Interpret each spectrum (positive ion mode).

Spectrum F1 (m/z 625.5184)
strong (>30%): 91.0544 [C7H7+] 93.0700 [C7H9+] 95.0857 [C7H11+] 105.0699 [C8H9+] 107.0856 [C8H11+] 109.1012 [C8H13+] 117.0699 [C9H9+] 119.0856 [C9H11+] 121.1012 [C9H13+] 131.0856 [C10H11+] 133.1011 [C10H13+] 135.1167 [C10H15+]
medium (5-30%): 97.1012 [C7H13+] 339.2893 [C21H39O3+]
ID: Likely formula C41H70O5 ([M+H-H2O]+, ion C41H69O4+). Likely class: Glycerolipids. Confidence 0.97. tR 4257 s.

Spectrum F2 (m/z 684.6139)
strong (>30%): 95.0857 [C7H11+] 411.3469 [C25H47O4+] 439.3784 [C27H51O4+] 467.4092 [C29H55O4+] 495.4405 [C31H59O4+]
medium (5-30%): 97.1013 [C7H13+] 109.1013 [C8H13+] 123.1169 [C9H15+] 137.1326 [C10H17+] 155.1430 [C10H19O+] 183.1740 [C12H23O+] 211.2055 [C14H27O+] 239.2366 [C16H31O+] 359.0283
ID: triacylglycerol; TG 38:0; C41H78O6; [M+NH4]+. tR 3906 s.

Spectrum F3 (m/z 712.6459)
strong (>30%): 439.3784 [C27H51O4+] 467.4093 [C29H55O4+] 495.4407 [C31H59O4+] 523.4721 [C33H63O4+]
medium (5-30%): 95.0857 [C7H11+] 97.1013 [C7H13+] 109.1014 [C8H13+] 111.1170 [C8H15+] 123.1169 [C9H15+] 137.1326 [C10H17+] 155.1431 [C10H19O+] 183.1741 [C12H23O+] 211.2055 [C14H27O+] 239.2368 [C16H31O+]
ID: triacylglycerol; TG 40:0; C43H82O6; [M+NH4]+. tR 3991 s.

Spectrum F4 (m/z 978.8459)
strong (>30%): 91.0544 [C7H7+] 93.0700 [C7H9+] 95.0857 [C7H11+] 105.0700 [C8H9+] 109.1013 [C8H13+] 121.1013 [C9H13+] 123.1169 [C9H15+] 131.0856 [C10H11+] 135.1169 [C10H15+] 603.5362 [C39H71O4+] 629.5507 [C41H73O4+] 631.5654 [C41H75O4+] 651.5352 [C43H71O4+] 679.5652 [C45H75O4+]
ID: Level 3: TG 60:7 | C63H108O6 | [M+NH4]+. tR 4236 s.

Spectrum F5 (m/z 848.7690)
strong (>30%): 549.4880 [C35H65O4+] 575.5016 [C37H67O4+] 577.5181 [C37H69O4+]
medium (5-30%): 95.0858 [C7H11+] 97.1015 [C7H13+] 109.1013 [C8H13+] 121.1011 [C9H13+] 123.1164 [C9H15+] 135.1168 [C10H15+] 137.1324 [C10H17+] 239.2364 [C16H31O+] 265.2517 [C18H33O+] 551.5030 [C35H67O4+] 603.5354 [C39H71O4+]
ID: triacylglycerol; TG 50:2; C53H98O6; [M+NH4]+. tR 4202 s.

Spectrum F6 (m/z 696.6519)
strong (>30%): 311.2943 [C20H39O2+] 678.6740
medium (5-30%): 106.8900 184.0715 294.3128 312.3257 [C20H42NO+] 313.2737 [C19H37O3+] 423.3829 [C27H51O3+] 620.3749 660.6689 661.6178 696.6425 [C43H86NO5+ precursor]
weak (<5%): 148.8647 651.0338
ID: Level 3: DG 16:0_24:1 | C43H82O5 | [M+NH4]+. tR 3951 s.

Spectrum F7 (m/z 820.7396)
strong (>30%): 521.4564 [C33H61O4+] 547.4723 [C35H63O4+] 549.4871 [C35H65O4+] 575.5032 [C37H67O4+]
medium (5-30%): 95.0858 [C7H11+] 97.1012 [C7H13+] 109.1015 [C8H13+] 121.1013 [C9H13+] 123.1167 [C9H15+] 135.1167 [C10H15+] 237.2217 [C16H29O+] 265.2516 [C18H33O+] 523.4709 [C33H63O4+] 603.5356 [C39H71O4+]
ID: Level 3: TG 48:2 | C51H94O6 | [M+NH4]+. Sum composition; the individual chains are not resolved. tR 4144 s.

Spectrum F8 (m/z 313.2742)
strong (>30%): 313.2737 [C19H37O3+ precursor]
medium (5-30%): 95.0857 [C7H11+] 109.1014 [C8H13+] 257.2477 [C16H33O2+]
weak (<5%): 97.1014 [C7H13+] 103.0756 [C5H11O2+] 111.1171 [C8H15+] 117.0913 [C6H13O2+] 123.1170 [C9H15+] 125.1329 [C9H17+] 137.1326 [C10H17+] 151.1479 [C11H19+] 221.2264 [C16H29+] 239.2368 [C16H31O+]
ID: Composition C19H37O3+; not identified further. Likely class: Glycerolipids. Confidence 1.00. tR 4043 s.

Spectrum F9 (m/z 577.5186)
strong (>30%): 95.0858 [C7H11+] 97.1014 [C7H13+] 109.1014 [C8H13+] 121.1014 [C9H13+] 123.1171 [C9H15+] 135.1170 [C10H15+] 577.5189 [C37H69O4+ precursor]
medium (5-30%): 93.0701 [C7H9+] 107.0858 [C8H11+] 111.1170 [C8H15+] 137.1326 [C10H17+] 149.1326 [C11H17+] 239.2371 [C16H31O+] 265.2528 [C18H33O+]
ID: Composition C37H69O4+; not identified further. Confidence 1.00. tR 4200 s.

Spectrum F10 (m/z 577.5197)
strong (>30%): 95.0857 [C7H11+] 97.1013 [C7H13+] 109.1013 [C8H13+] 121.1013 [C9H13+] 135.1169 [C10H15+] 577.5185 [C37H69O4+ precursor]
medium (5-30%): 107.0857 [C8H11+] 111.1169 [C8H15+] 123.1169 [C9H15+] 137.1325 [C10H17+] 149.1325 [C11H17+] 239.2370 [C16H31O+] 247.2421 [C18H31+] 265.2524 [C18H33O+]
ID: Composition C37H69O4+; not identified further. Confidence 1.00. tR 4138 s.

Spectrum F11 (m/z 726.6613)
strong (>30%): 95.0857 [C7H11+] 109.1013 [C8H13+] 439.3782 [C27H51O4+] 453.3934 [C28H53O4+] 467.4090 [C29H55O4+] 481.4250 [C30H57O4+] 509.4561 [C32H61O4+] 537.4874 [C34H65O4+]
medium (5-30%): 97.1013 [C7H13+] 123.1168 [C9H15+] 137.1326 [C10H17+] 155.1430 [C10H19O+] 495.4405 [C31H59O4+] 565.5185 [C36H69O4+]
ID: triacylglycerol; TG 41:0; C44H84O6; [M+NH4]+. tR 4027 s.

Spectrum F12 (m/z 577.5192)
strong (>30%): 95.0857 [C7H11+] 97.1014 [C7H13+] 109.1013 [C8H13+] 121.1013 [C9H13+] 135.1169 [C10H15+] 577.5189 [C37H69O4+ precursor]
medium (5-30%): 93.0701 [C7H9+] 107.0856 [C8H11+] 111.1170 [C8H15+] 123.1170 [C9H15+] 137.1326 [C10H17+] 149.1324 [C11H17+] 239.2366 [C16H31O+] 265.2523 [C18H33O+]
ID: Composition C37H69O4+; not identified further. Likely class: Glycerolipids. Confidence 1.00. tR 4007 s.

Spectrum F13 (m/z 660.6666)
strong (>30%): 264.2685 [C18H34N+]
medium (5-30%): 252.2685 [C17H34N+] 282.2791 [C18H36NO+] 292.2997 [C20H38N+]
weak (<5%): 396.4191
ID: [M+H-H2O]+ of Cer 18:1;O2/26:0, C44H87NO3 (rule-based lipid annotation). Double-bond positions are not determined. tR 3985 s.

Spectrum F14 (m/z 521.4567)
strong (>30%): 95.0858 [C7H11+] 97.1014 [C7H13+] 109.1014 [C8H13+] 121.1014 [C9H13+] 123.1171 [C9H15+] 135.1170 [C10H15+] 521.4556 [C33H61O4+ precursor]
medium (5-30%): 93.0702 [C7H9+] 107.0858 [C8H11+] 111.1170 [C8H15+] 137.1327 [C10H17+] 149.1326 [C11H17+] 183.1744 [C12H23O+] 265.2528 [C18H33O+]
ID: Composition C33H61O4+; not identified further. Likely class: Glycerolipids. Confidence 1.00. tR 4084 s.

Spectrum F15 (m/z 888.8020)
strong (>30%): 589.5183 [C38H69O4+] 603.5344 [C39H71O4+]
medium (5-30%): 95.0856 [C7H11+] 97.1013 [C7H13+] 109.1013 [C8H13+] 121.1012 [C9H13+] 123.1169 [C9H15+] 135.1168 [C10H15+] 149.1323 [C11H17+] 265.2524 [C18H33O+] 575.5027 [C37H67O4+] 591.5327 [C38H71O4+] 601.5214 [C39H69O4+] 615.5328 [C40H71O4+]
ID: Lipid: TG 53:3 (C56H102O6, [M+NH4]+). tR 4228 s.

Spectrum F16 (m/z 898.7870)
strong (>30%): 599.5231 [C36H71O6+] 881.7599 [C57H101O6+]
medium (5-30%): 549.5112 575.5281 577.5415 601.5436 603.5443 625.6111 [C40H81O4+] 627.5464 863.7319
weak (<5%): 573.5443 597.4944 653.5736
ID: Composition C57H104NO6+; not identified further. Likely class: Glycerolipids. Confidence 0.95. tR 4180 s.

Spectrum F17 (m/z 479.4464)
strong (>30%): 97.1015 [C7H13+] 111.1171 [C8H15+]
medium (5-30%): 95.0858 [C7H11+] 109.1014 [C8H13+] 121.1012 [C9H13+] 123.1172 [C9H15+] 125.1327 [C9H17+] 137.1326 [C10H17+] 155.1434 [C10H19O+] 213.1856 [C13H25O2+] 479.4468 [C31H59O3+ precursor]
weak (<5%): 135.1164 149.1328 151.1478
ID: Tentative composition C31H59O3+. Confidence 0.82. tR 4171 s.

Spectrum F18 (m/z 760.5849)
strong (>30%): 184.0370 [C4H11NO5P+]
medium (5-30%): 496.2036 551.2701
weak (<5%): 451.2725 492.1363 504.4097 509.2978 524.3351 607.6146 663.9380 678.6591 700.1761 714.6045 742.3794
ID: Composition C42H83NO8P+; not identified further. Confidence 0.92. tR 3904 s.

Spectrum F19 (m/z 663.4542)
strong (>30%): 495.2658 [C30H40O4P+] 551.3281 [C34H48O4P+]
medium (5-30%): 439.2032 [C26H32O4P+] 607.3905 [C38H56O4P+]
ID: Tris(2,4-di-tert-butylphenyl)phosphate, C42H63O4P, [M+H]+, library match (level 2). SMILES CC(C)(C)c1ccc(OP(=O)(Oc2ccc(C(C)(C)C)cc2C(C)(C)C)Oc2ccc(C(C)(C)C)cc2C(C)(C)C)c(C(C)(C)C)c1. Compound class: Organic phosphoric acids and derivatives. tR 3898 s.

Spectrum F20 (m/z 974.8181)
strong (>30%): 91.0543 [C7H7+] 95.0857 [C7H11+] 105.0700 [C8H9+] 109.1014 [C8H13+] 119.0855 [C9H11+] 121.1013 [C9H13+] 133.1013 [C10H13+] 135.1168 [C10H15+] 629.5499 [C41H73O4+]
medium (5-30%): 93.0700 [C7H9+] 107.0858 [C8H11+] 131.0855 [C10H11+] 145.1012 [C11H13+] 203.1794 [C15H23+]
ID: [M+NH4]+ of TG 60:9, C63H104O6 (rule-based lipid annotation). tR 4184 s.

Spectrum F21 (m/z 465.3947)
strong (>30%): 95.0857 [C7H11+] 109.1013 [C8H13+] 121.1012 [C9H13+] 127.1119 [C8H15O+] 135.1169 [C10H15+] 465.3940 [C29H53O4+ precursor]
medium (5-30%): 97.1013 [C7H13+] 107.0856 [C8H11+] 111.1169 [C8H15+] 123.1169 [C9H15+] 137.1325 [C10H17+] 149.1325 [C11H17+] 155.1431 [C10H19O+] 265.2522 [C18H33O+]
ID: Composition C29H53O4+; not identified further. Likely class: Glycerolipids. Confidence 0.98. tR 4010 s.

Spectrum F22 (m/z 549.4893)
strong (>30%): 95.0857 [C7H11+] 109.1013 [C8H13+] 549.4869 [C35H65O4+ precursor]
medium (5-30%): 97.1013 [C7H13+] 111.1169 [C8H15+] 121.1012 [C9H13+] 123.1169 [C9H15+] 135.1168 [C10H15+] 137.1325 [C10H17+] 149.1323 [C11H17+] 211.2054 [C14H27O+] 237.2215 [C16H29O+] 247.2424 [C18H31+] 265.2525 [C18H33O+]
ID: Composition C35H65O4+; not identified further. Likely class: Glycerolipids. Confidence 0.99. tR 4258 s.

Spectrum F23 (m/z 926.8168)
strong (>30%): 95.0857 [C7H11+] 109.1014 [C8H13+] 121.1012 [C9H13+] 203.1792 [C15H23+] 339.2894 [C21H39O3+] 341.3048 [C21H41O3+] 605.5501 [C39H73O4+] 625.5192 [C41H69O4+] 627.5334 [C41H71O4+]
medium (5-30%): 91.0544 [C7H7+] 119.0857 [C9H11+] 133.1012 [C10H13+] 135.1169 [C10H15+] 577.5180 [C37H69O4+]
ID: Lipid: TG 56:5 (C59H104O6, [M+NH4]+). tR 4237 s.

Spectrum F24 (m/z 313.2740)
strong (>30%): 95.0857 [C7H11+] 313.2735 [C19H37O3+ precursor]
medium (5-30%): 97.1014 [C7H13+] 103.0755 [C5H11O2+] 109.1013 [C8H13+] 123.1170 [C9H15+] 257.2475 [C16H33O2+]
weak (<5%): 111.1171 [C8H15+] 117.0912 [C6H13O2+] 131.1059 135.1172 [C10H15+] 137.1325 [C10H17+] 151.1482 [C11H19+] 239.2365 [C16H31O+]
ID: Composition C19H37O3+; not identified further. Likely class: Glycerolipids. Confidence 1.00. tR 3962 s.

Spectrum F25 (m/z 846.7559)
strong (>30%): 95.0857 [C7H11+] 547.4724 [C35H63O4+] 549.4874 [C35H65O4+] 551.5023 [C35H67O4+] 573.4881 [C37H65O4+] 575.5020 [C37H67O4+]
medium (5-30%): 109.1014 [C8H13+] 121.1013 [C9H13+] 123.1170 [C9H15+] 135.1169 [C10H15+] 137.1327 [C10H17+] 239.2371 [C16H31O+] 577.5176 [C37H69O4+] 601.5191 [C39H69O4+]
ID: Level 3: TG 50:3 | C53H96O6 | [M+NH4]+. tR 4163 s.

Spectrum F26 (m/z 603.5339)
strong (>30%): 95.0858 [C7H11+] 109.1014 [C8H13+] 121.1013 [C9H13+] 135.1169 [C10H15+] 603.5349 [C39H71O4+ precursor]
medium (5-30%): 93.0701 [C7H9+] 97.1014 [C7H13+] 107.0857 [C8H11+] 111.1170 [C8H15+] 123.1170 [C9H15+] 137.1326 [C10H17+] 149.1325 [C11H17+] 247.2421 [C18H31+] 265.2526 [C18H33O+]
ID: Composition C39H71O4+; not identified further. Likely class: Glycerolipids. Confidence 1.00. tR 4255 s.

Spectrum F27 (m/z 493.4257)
strong (>30%): 95.0858 [C7H11+] 109.1014 [C8H13+] 121.1013 [C9H13+] 135.1169 [C10H15+] 155.1431 [C10H19O+] 493.4254 [C31H57O4+ precursor]
medium (5-30%): 97.1014 [C7H13+] 107.0857 [C8H11+] 111.1170 [C8H15+] 123.1170 [C9H15+] 137.1326 [C10H17+] 149.1326 [C11H17+] 247.2421 [C18H31+] 265.2524 [C18H33O+]
ID: Composition C31H57O4+; not identified further. Confidence 0.98. tR 4077 s.

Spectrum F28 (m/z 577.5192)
strong (>30%): 95.0857 [C7H11+] 97.1013 [C7H13+] 109.1013 [C8H13+] 135.1168 [C10H15+] 577.5187 [C37H69O4+ precursor]
medium (5-30%): 93.0700 [C7H9+] 111.1169 [C8H15+] 121.1012 [C9H13+] 123.1169 [C9H15+] 137.1325 [C10H17+] 149.1323 [C11H17+] 239.2367 [C16H31O+] 247.2421 [C18H31+] 265.2524 [C18H33O+]
ID: Composition C37H69O4+; not identified further. Likely class: Glycerolipids. Confidence 1.00. tR 4076 s.

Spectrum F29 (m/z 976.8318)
strong (>30%): 91.0543 [C7H7+] 93.0700 [C7H9+] 95.0856 [C7H11+] 105.0699 [C8H9+] 107.0856 [C8H11+] 109.1013 [C8H13+] 117.0700 [C9H9+] 119.0856 [C9H11+] 121.1012 [C9H13+] 131.0856 [C10H11+] 133.1012 [C10H13+] 135.1168 [C10H15+] 145.1012 [C11H13+] 629.5497 [C41H73O4+]
ID: triacylglycerol; TG 60:8; C63H106O6; [M+NH4]+. tR 4216 s.

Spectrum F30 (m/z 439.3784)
strong (>30%): 95.0857 [C7H11+] 109.1013 [C8H13+] 127.1118 [C8H15O+] 327.0780
medium (5-30%): 97.1014 [C7H13+] 111.1167 [C8H15+] 123.1169 [C9H15+] 137.1324 [C10H17+] 155.1429 [C10H19O+] 383.1410 439.3769 [C27H51O4+ precursor]
weak (<5%): 121.0559 151.1490 239.2376
ID: Likely formula C27H52O5 ([M+H-H2O]+, ion C27H51O4+). Likely class: Glycerolipids. Confidence 0.94. tR 4007 s.

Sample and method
Organism: Homo sapiens
Mass spectrometer: LTQ Orbitrap Velos
Strain: Calu-3
Material: cultured lung cells, lipid extract
Treatment: pandemic H1N1 influenza virus (Cal04)
Method: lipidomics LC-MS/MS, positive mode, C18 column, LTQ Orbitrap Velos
Time: 12 h
Extract: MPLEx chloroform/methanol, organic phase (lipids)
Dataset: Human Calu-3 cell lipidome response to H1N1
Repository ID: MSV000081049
